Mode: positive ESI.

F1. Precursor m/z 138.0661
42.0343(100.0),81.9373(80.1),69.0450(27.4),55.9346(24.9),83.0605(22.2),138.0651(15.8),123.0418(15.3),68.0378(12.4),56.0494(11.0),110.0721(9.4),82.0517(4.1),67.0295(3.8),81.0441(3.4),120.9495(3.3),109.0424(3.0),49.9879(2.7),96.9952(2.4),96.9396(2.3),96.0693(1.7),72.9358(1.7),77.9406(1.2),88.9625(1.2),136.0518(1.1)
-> The ion is C6H8N3O+. May be an in-source fragment.
Annotated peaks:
  42.0343 = C2H4N+ loss of C4H4N2O
  56.0494 = C3H6N+ loss of C3H2N2O
  69.0450 = C3H5N2+ loss of C3H3NO
  83.0605 = C4H7N2+ loss of C2HNO
  123.0418 = C5H5N3O+•
  138.0651 = precursor

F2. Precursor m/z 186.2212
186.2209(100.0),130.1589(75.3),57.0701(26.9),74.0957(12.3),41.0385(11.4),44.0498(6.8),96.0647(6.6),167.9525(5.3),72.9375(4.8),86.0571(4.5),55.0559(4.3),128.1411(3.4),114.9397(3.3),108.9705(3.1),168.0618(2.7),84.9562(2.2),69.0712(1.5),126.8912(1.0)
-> The ion is C12H28N+. Likely class: Organonitrogen compounds.
Annotated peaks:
  41.0385 = C3H5+
  44.0498 = C2H6N+
  57.0701 = C4H9+
  74.0957 = C4H12N+
  130.1589 = C8H20N+ loss of C4H8
  186.2209 = precursor

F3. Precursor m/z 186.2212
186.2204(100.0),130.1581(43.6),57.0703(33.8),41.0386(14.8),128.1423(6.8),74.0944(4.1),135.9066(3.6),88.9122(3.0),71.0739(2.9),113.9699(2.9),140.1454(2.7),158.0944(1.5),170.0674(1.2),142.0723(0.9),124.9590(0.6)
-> The ion is C12H28N+. Likely class: Organonitrogen compounds.
Annotated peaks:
  41.0386 = C3H5+
  57.0703 = C4H9+
  128.1423 = C8H18N+ loss of C4H10
  130.1581 = C8H20N+ loss of C4H8
  186.2204 = precursor

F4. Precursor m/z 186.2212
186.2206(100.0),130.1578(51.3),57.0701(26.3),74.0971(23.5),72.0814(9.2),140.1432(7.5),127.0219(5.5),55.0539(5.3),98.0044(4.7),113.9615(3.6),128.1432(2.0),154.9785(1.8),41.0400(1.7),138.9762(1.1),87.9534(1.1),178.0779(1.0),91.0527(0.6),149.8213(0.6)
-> The ion is C12H28N+. Likely class: Organonitrogen compounds.
Annotated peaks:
  55.0539 = C4H7+
  57.0701 = C4H9+
  72.0814 = C4H10N+
  74.0971 = C4H12N+
  130.1578 = C8H20N+ loss of C4H8
  186.2206 = precursor

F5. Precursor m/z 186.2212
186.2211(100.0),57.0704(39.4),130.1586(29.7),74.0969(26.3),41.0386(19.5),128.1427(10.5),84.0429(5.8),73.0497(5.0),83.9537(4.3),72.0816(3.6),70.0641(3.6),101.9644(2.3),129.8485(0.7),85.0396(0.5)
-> The ion is C12H28N+. Likely class: Organonitrogen compounds.
Annotated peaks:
  41.0386 = C3H5+
  57.0704 = C4H9+
  74.0969 = C4H12N+
  128.1427 = C8H18N+ loss of C4H10
  130.1586 = C8H20N+ loss of C4H8
  186.2211 = precursor

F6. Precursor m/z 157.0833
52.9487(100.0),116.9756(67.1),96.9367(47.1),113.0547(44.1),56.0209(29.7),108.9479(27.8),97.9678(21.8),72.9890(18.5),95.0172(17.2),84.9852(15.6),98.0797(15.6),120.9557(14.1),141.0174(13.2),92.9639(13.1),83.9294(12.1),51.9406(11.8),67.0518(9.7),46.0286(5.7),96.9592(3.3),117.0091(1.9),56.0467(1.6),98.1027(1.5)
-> Not annotated.

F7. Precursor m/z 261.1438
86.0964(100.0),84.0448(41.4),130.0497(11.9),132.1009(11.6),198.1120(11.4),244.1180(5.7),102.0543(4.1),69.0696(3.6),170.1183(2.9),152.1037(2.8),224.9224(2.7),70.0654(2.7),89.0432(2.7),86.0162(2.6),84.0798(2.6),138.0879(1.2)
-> Neutral formula C11H20N2O5 ([M+H]+); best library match gamma-Glutamylleucine, SMILES CC(C)CC(NC(=O)CCC(N)C(=O)O)C(=O)O. Regioisomers cannot be ruled out by MS2. Belongs to Organic acids and derivatives / Carboxylic acids and derivatives. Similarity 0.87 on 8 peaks.
Annotated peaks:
  84.0448 = C4H6NO+
  86.0964 = C5H12N+
  102.0543 = C4H8NO2+
  130.0497 = C5H8NO3+
  132.1009 = C6H14NO2+
  198.1120 = C10H16NO3+ loss of CH5NO2
  244.1180 = C11H18NO5+ loss of NH3

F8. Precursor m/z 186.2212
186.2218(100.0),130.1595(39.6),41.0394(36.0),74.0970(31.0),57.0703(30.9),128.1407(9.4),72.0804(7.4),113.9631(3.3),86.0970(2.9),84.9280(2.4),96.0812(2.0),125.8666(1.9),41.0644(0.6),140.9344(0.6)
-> The ion is C12H28N+. Likely class: Organonitrogen compounds.
Annotated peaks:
  41.0394 = C3H5+
  57.0703 = C4H9+
  72.0804 = C4H10N+
  74.0970 = C4H12N+
  86.0970 = C5H12N+
  130.1595 = C8H20N+ loss of C4H8
  186.2218 = precursor

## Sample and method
Organism: Homo sapiens
Mass spectrometer: 6545 Q-TOF LC/MS
Title: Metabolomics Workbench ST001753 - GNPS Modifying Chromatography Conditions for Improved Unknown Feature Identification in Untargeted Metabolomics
Tags: GNPS
